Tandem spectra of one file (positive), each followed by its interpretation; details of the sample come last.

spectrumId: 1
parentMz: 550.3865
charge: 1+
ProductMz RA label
184.074 100 C5H15NO4P+
104.107 59 C5H14NO+
86.097 19 C5H12N+
507.505 6
467.481 6
185.077 6
409.371 6
539.892 6
525.458 6
226.012 5 C5H9NO7P+
57.963 4
Assignment: The ion is C28H57NO7P+. Likely class: Glycerophospholipids. Eluted at 7.8 min.

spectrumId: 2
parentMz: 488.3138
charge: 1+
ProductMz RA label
334.311 100 C22H40NO+ loss of C3H7O5P
316.300 64 C22H38N+ loss of C3H9O6P
488.315 64 C25H47NO6P+ precursor
470.304 55 C25H45NO5P+ loss of H2O
81.070 29 C6H9+
95.086 29 C7H11+
67.055 23 C5H7+
93.070 22 C7H9+
107.086 17 C8H11+
121.102 16 C9H13+
79.055 15 C6H7+
69.070 14 C5H9+
104.107 13 C5H14NO+
414.278 12 C22H41NO4P+ loss of C3H6O2
109.102 12 C8H13+
147.117 10 C11H15+
55.055 10 C4H7+
98.985 10 H4O4P+
119.086 10 C9H11+
91.055 10 C7H7+
105.070 10 C8H9+
335.314 9
56.050 8 C3H6N+
133.102 8 C10H13+
155.011 8 C3H8O5P+
273.257 8 C20H33+
70.066 8 C4H8N+
84.081 8 C5H10N+
131.086 7 C10H11+
135.117 7 C10H15+
471.306 7
317.305 7
58.066 7 C3H8N+
82.065 7 C5H8N+
57.070 4 C4H9+
Assignment: Ion C25H47NO6P+, likely [M+H]+ of C25H46NO6P; structure open. Eluted at 6.3 min.
Candidates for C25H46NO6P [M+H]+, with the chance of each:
0.14 CCCCCC=CCC=CCC=CCC=CCCCCNCCOP(=O)(O)OCC(O)CO (in silico)
0.06 CCCCCC=CCC=CCCCCCCCCC#COCC(O)COP(=O)(O)OCCN
0.80 none of these

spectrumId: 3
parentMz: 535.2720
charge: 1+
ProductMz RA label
72.081 100 C4H10N+
129.102 96 C6H13N2O+
226.119 76 C10H16N3O3+
157.097 48 C7H13N2O2+
159.113 42 C7H15N2O2+
84.081 36 C5H10N+
187.108 35 C8H15N2O3+
244.130 32 C10H18N3O4+
325.189 32
193.082 31 C6H13N2O5+
86.097 25 C5H12N+
147.113 24 C6H15N2O2+
70.066 23 C4H8N+
60.045 23 C2H6NO+
102.055 20 C4H8NO2+
130.087 19 C6H12NO2+
145.061 16 C5H9N2O3+
417.247 11 C17H33N6O6+ loss of C4H6O4
297.192 10
84.045 9 C4H6NO+
280.164 9
199.108 8 C9H15N2O3+
262.139 7 C10H20N3O5+
274.138 7
313.149 7 C12H25O9+
169.097 6 C8H13N2O2+
274.101 5 C5H16N5O8+
474.336 5
347.147 5
79.970 5
103.979 4
63.035 4
Assignment: Ion C21H39N6O10+, likely [M+H]+ of C21H38N6O10; structure open. Likely class: Polypeptides. Eluted at 0.5 min.

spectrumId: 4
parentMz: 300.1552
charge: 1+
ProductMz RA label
86.097 100 C5H12N+
70.065 35 C4H8N+
84.081 31 C5H10N+
159.077 27 C6H11N2O3+ loss of C7H11NO2
72.081 25 C4H10N+
110.071 18 C5H8N3+ loss of C8H14O5
129.102 16 C6H13N2O+ loss of C7H9NO4
187.108 13 C8H15N2O3+ loss of C5H7NO2
84.045 11 C4H6NO+
187.071 11 C7H11N2O4+ loss of C6H11NO
130.087 11 C6H12NO2+ loss of C7H10N2O3
147.113 8 C6H15N2O2+ loss of C7H7NO3
141.065 6 C6H9N2O2+ loss of C7H13NO3
Assignment: The ion is C13H22N3O5+. Eluted at 0.7 min.

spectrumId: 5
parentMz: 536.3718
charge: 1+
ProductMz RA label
395.352 100 C25H47O3+ loss of C2H8NO4P
62.061 39 C2H8NO+
95.086 26 C7H11+
81.070 21 C6H9+
155.011 16 C3H8O5P+
364.359 16 C24H46NO+ loss of C3H9O6P
396.357 16
97.101 15 C7H13+
83.086 8 C6H11+
69.070 8 C5H9+
184.073 7 C5H15NO4P+
88.039 6 C3H6NO2+
104.107 6 C5H14NO+
57.070 6 C4H9+
109.101 5 C8H13+
71.086 5 C5H11+
321.316 5 C22H41O+
341.306 5 C21H41O3+ loss of C6H14NO4P
420.724 4
55.055 4 C4H7+
67.054 4 C5H7+
407.481 4
Assignment: The ion is C27H55NO7P+. Eluted at 7.5 min.

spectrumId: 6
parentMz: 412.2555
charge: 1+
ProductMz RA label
70.066 100 C4H8N+
187.108 78 C8H15N2O3+
244.166 55 C11H22N3O3+ loss of C8H12N2O2
412.259 24 C19H34N5O5+ precursor
129.102 18 C6H13N2O+
199.108 17 C9H15N2O3+
84.081 17 C5H10N+
147.113 16 C6H15N2O2+
141.103 13 C7H13N2O+
170.093 12 C7H12N3O2+
226.155 11 C11H20N3O2+ loss of C8H14N2O3
227.103 10 C10H15N2O4+ loss of C9H19N3O
110.071 10 C5H8N3+
169.098 9 C8H13N2O2+
130.086 7 C6H12NO2+
86.096 7 C5H12N+
136.076 5 C8H10NO+
124.087 5 C6H10N3+
315.017 5
Assignment: The ion is C19H34N5O5+. Eluted at 0.3 min.

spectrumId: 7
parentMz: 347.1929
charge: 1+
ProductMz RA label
147.113 100 C6H15N2O2+
130.087 76 C6H12NO2+
347.193 71 C14H27N4O6+ precursor
84.081 70 C5H10N+
129.102 60 C6H13N2O+
173.093 56 C7H13N2O3+ loss of C7H14N2O3
102.055 42 C4H8NO2+
155.082 24
201.088 22 C8H13N2O4+ loss of C6H14N2O2
258.144 21
70.065 17 C4H8N+
86.097 16
84.045 16
276.156 12 C11H22N3O5+ loss of C3H5NO
72.081 5
136.076 5
110.072 4
101.107 4 C5H13N2+
Assignment: Level 3: related to the [M+H]+ ion of alanylprolyllysine, CC(N)C(=O)N1CCCC1C(=O)NC(CCCCN)C(=O)O, with +O2 (+31.9898 Da). Likely C14H26N4O6, observed as [M+H]+. Treat the relationship as a lead only. Eluted at 0.9 min.

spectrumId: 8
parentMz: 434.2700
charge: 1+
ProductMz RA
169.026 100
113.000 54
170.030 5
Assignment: [M+Na]+ of FA 18:2 amide of methionine, C23H41NO3S. This ion alone may not settle the call. Eluted at 7.4 min.

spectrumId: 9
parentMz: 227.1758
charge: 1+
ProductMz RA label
86.097 100 C5H12N+ loss of C7H11NO2
72.081 13 C4H10N+ loss of C8H13NO2
110.071 11
70.066 8 C4H8N+ loss of C8H15NO2
84.081 5 C5H10N+ loss of C7H13NO2
Assignment: The ion is C12H23N2O2+. Eluted at 0.7 min.
Candidates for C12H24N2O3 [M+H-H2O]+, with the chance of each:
0.05 Leucylleucine, CC(C)CC(N)C(=O)NC(CC(C)C)C(=O)O
0.04 H-Leu-Ile-OH, CCC(C)C(NC(=O)C(N)CC(C)C)C(=O)O
0.04 Isoleucylisoleucine, CCC(C)C(N)C(=O)NC(C(=O)O)C(C)CC
0.87 none of these

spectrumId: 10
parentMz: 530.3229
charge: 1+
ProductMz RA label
104.107 100 C5H14NO+
471.249 38 C22H41NaO7P+ loss of C3H9N
146.982 21 C2H5NaO4P+
86.097 21 C5H12N+
530.320 8 C25H50NNaO7P+ precursor
325.274 8 C20H37O3+
184.074 6
Assignment: The ion is C25H50NNaO7P+. Eluted at 6.0 min.

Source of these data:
Organism: Mus musculus
Acquired on: Q Exactive
Extract: methanol-water (1:1)
Method: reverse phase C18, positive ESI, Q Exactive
Title: ABX 3D Mouse Plates 1-16
